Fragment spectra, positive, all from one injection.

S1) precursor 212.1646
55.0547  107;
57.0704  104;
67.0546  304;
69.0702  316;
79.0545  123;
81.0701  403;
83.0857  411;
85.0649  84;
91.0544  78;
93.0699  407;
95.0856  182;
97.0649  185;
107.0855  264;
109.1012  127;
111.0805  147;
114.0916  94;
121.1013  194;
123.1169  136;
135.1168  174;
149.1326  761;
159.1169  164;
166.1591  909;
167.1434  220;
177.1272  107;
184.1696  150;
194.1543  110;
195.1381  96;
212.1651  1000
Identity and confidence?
Level 3: related to the [M+H-H2O]+ ion of Dodecanedioic acid, O=C(O)CCCCCCCCCCC(=O)O, with +HN -O (-0.9840 Da). (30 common, 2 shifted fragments) That gives C12H22NO2+. Suggests O replaced by NH (such as acid to amide). The scaffold is a hypothesis. RT = 2.8 min

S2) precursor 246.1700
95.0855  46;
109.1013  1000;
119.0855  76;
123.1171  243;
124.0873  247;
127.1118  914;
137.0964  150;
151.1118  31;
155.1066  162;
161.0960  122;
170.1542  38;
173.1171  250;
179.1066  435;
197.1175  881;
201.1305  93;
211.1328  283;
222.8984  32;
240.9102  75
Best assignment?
Likely formula C12H20O4 ([M+NH4]+, ion C12H24NO4+). Class: Keto acids and derivatives. Confidence 0.99. RT = 2.8 min

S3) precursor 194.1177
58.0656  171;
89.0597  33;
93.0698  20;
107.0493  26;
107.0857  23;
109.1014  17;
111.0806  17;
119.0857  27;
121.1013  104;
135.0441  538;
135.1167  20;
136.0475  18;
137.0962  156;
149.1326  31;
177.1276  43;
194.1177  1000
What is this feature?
Ion formula C11H16NO2+; adduct and structure open. Confidence 1.00. RT = 2.8 min.
Chance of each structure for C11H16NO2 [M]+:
(4-carboxyphenyl)methyl-trimethylazanium, C[N+](C)(C)Cc1ccc(C(=O)O)cc1 (0.30)
none of these (0.70)

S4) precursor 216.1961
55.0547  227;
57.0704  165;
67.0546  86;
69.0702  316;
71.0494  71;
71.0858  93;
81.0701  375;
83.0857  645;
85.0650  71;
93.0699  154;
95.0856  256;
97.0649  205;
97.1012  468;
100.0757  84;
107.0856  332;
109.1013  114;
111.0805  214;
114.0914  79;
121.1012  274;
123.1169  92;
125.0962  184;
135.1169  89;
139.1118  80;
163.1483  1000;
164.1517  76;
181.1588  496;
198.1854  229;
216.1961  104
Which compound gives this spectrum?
Ion formula C12H26NO2+; adduct and structure open. Confidence 1.00. RT = 2.8 min

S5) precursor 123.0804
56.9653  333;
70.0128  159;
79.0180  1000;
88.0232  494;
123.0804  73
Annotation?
Likely formula C8H10O ([M+H]+, ion C8H11O+). Confidence 0.97. RT = 2.9 min

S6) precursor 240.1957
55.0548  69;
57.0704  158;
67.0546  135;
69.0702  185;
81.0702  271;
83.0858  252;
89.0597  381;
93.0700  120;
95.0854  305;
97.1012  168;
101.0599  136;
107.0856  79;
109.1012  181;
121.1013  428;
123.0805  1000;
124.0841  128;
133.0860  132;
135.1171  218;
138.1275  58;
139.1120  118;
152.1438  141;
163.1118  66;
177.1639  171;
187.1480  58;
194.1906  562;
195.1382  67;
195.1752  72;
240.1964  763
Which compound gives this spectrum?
Ion formula C14H26NO2+; adduct and structure open. Confidence 0.93. RT = 2.9 min

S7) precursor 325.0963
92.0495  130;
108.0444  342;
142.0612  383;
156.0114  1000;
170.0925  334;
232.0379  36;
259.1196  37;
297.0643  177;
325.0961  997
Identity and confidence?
Likely formula C13H16N4O4S ([M+H]+, ion C13H17N4O4S+). Class: Benzene and substituted derivatives. Confidence 1.00. RT = 2.9 min.
Chance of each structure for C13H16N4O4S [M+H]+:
CCOc1nc(NS(=O)(=O)c2ccc(N)cc2)cc(OC)n1 (in silico) (0.09)
CCOc1cc(NS(=O)(=O)c2ccc(N)cc2)nc(OC)n1 (in silico) (0.05)
CCOc1cc(OC)nc(NS(=O)(=O)c2ccc(N)cc2)n1 (in silico) (0.03)
none of these (0.83)

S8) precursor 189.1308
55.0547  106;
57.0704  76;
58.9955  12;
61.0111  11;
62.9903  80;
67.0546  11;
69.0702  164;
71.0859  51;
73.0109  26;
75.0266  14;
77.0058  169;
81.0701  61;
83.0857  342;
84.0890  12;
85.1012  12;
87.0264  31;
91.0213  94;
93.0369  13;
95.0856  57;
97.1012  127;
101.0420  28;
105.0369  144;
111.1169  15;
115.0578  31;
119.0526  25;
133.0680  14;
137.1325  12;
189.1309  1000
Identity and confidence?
Likely formula C10H20OS ([M+H]+, ion C10H21OS+). Confidence 0.91. RT = 2.9 min

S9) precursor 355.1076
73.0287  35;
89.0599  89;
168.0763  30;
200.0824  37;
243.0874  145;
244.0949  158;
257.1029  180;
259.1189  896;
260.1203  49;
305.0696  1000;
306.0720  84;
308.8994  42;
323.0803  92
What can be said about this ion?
Likely formula C14H18N4O5S ([M+H]+, ion C14H19N4O5S+). Confidence 0.96. RT = 2.9 min

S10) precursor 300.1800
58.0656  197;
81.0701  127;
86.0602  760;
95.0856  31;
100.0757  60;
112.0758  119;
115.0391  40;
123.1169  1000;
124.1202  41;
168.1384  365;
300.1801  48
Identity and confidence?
Ion formula C15H26NO5+; adduct and structure open. Confidence 1.00. RT = 3.0 min

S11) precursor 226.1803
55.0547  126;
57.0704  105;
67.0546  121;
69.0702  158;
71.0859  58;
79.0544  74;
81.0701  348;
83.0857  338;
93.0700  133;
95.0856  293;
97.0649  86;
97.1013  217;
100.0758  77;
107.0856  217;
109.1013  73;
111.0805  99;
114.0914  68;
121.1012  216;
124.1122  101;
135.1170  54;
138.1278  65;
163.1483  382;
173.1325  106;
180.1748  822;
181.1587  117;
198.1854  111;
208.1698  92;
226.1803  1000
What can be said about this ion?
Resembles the [M+H-H2O]+ spectrum of FA 13:1;O2 (m/z 227.1642); the precursor differs by +HN -O. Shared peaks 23, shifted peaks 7. Ion formula C13H24NO2+. Most simply O replaced by NH (such as acid to amide), position undetermined. The link is tentative. RT = 3.0 min

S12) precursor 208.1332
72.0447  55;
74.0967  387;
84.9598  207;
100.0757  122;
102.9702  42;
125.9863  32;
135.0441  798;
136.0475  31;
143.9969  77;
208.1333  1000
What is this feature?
Ion formula C12H18NO2+; adduct and structure open. Class: Benzene and substituted derivatives. Confidence 1.00. RT = 3.0 min

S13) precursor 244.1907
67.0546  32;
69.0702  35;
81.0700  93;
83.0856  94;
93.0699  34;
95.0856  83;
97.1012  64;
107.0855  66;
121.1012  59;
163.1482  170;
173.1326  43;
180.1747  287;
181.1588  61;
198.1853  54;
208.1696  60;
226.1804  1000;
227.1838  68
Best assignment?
Likely formula C13H25NO3 ([M+H]+, ion C13H26NO3+). Confidence 0.99. RT = 3.0 min.
Chance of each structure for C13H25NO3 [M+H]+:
13-amino-13-oxotridecanoic acid, NC(=O)CCCCCCCCCCCC(=O)O (in silico) (0.21)
none of these (0.79)

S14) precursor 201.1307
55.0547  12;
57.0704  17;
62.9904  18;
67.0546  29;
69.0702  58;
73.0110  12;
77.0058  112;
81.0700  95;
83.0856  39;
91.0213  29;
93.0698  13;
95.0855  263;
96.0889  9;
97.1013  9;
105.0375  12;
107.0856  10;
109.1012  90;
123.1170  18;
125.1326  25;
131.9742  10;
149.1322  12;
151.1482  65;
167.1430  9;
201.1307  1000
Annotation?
Ion formula C11H21OS+; adduct and structure open. Confidence 0.99. RT = 3.0 min

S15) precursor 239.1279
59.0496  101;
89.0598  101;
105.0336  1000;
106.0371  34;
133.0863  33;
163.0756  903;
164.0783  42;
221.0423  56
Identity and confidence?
Likely formula C13H18O4 ([M+H]+, ion C13H19O4+). Confidence 0.98. RT = 3.0 min.
Chance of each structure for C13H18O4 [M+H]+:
2-[2-(2-methoxyethoxy)ethoxy]-1-phenylethanone, COCCOCCOCC(=O)c1ccccc1 (0.14)
1-(2-hydroxypropoxy)propan-2-yl benzoate, CC(O)COCC(C)OC(=O)c1ccccc1 (0.09)
none of these (0.77)

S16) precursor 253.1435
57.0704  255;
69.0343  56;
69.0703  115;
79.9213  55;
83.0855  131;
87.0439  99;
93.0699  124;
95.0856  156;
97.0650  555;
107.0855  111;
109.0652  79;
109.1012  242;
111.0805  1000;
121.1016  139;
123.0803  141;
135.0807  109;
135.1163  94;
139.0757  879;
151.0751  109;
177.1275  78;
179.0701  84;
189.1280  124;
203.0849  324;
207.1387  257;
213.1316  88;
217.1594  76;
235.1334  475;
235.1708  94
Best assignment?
Likely formula C14H20O4 ([M+H]+, ion C14H21O4+). Confidence 0.95. RT = 3.1 min

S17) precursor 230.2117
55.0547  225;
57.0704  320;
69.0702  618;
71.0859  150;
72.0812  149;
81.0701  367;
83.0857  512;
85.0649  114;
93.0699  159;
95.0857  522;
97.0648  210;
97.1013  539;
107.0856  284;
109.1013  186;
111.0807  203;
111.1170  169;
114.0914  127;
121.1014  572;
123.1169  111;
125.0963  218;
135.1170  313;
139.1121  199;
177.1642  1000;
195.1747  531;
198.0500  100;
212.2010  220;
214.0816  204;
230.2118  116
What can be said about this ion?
Ion formula C13H28NO2+; adduct and structure open. Confidence 0.99. RT = 3.1 min

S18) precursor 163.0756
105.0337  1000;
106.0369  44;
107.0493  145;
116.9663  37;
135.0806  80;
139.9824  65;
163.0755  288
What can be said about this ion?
Ion formula C10H11O2+; adduct and structure open. Possibly formed in the source. Confidence 1.00. RT = 3.1 min

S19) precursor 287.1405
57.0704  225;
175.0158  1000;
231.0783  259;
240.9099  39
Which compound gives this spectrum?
Likely formula C14H23O4P ([M+H]+, ion C14H24O4P+). Confidence 0.99. RT = 3.1 min.
Chance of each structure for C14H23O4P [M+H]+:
(2,4-ditert-butylphenyl) dihydrogen phosphate, CC(C)(C)c1ccc(OP(=O)(O)O)c(C(C)(C)C)c1 (0.30)
(3,5-ditert-butylphenyl) dihydrogen phosphate, CC(C)(C)c1cc(OP(=O)(O)O)cc(C(C)(C)C)c1 (0.20)
none of these (0.50)

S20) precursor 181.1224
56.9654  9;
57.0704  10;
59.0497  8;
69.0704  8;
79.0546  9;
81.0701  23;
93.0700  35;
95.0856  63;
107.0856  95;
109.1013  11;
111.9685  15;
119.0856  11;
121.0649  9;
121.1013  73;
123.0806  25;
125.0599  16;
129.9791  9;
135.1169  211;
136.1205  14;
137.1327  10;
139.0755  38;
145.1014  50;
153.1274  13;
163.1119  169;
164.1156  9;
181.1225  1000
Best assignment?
[M+H]+ of Dihydroactinidiolide (C11H16O2); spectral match. CC1(C)CCCC2(C)OC(=O)C=C12. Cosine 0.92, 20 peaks. RT = 3.2 min

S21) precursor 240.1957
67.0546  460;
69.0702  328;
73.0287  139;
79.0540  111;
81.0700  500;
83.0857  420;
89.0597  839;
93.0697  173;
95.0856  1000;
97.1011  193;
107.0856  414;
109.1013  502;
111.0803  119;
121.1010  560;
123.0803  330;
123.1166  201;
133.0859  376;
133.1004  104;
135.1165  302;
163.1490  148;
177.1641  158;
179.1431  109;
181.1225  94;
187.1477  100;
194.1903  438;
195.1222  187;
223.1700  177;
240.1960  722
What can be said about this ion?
Ion formula C14H26NO2+; adduct and structure open. Confidence 0.93. RT = 3.3 min

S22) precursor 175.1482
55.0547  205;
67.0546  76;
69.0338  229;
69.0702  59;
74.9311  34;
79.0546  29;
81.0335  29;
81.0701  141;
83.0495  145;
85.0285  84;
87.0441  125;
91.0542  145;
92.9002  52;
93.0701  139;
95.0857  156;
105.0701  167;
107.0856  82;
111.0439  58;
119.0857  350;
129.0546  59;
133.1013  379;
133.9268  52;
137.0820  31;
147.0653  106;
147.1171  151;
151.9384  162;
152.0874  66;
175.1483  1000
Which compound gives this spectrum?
Ion formula C13H19+; adduct and structure open. Possibly formed in the source. Confidence 0.99. RT = 3.3 min

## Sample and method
Source given for the study: environmental samples
Mass spectrometer: Q Exactive
Preparation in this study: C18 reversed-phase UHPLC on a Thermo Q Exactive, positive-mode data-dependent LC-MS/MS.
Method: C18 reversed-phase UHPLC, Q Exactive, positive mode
Study: EMP 500 Metabolomics
MassIVE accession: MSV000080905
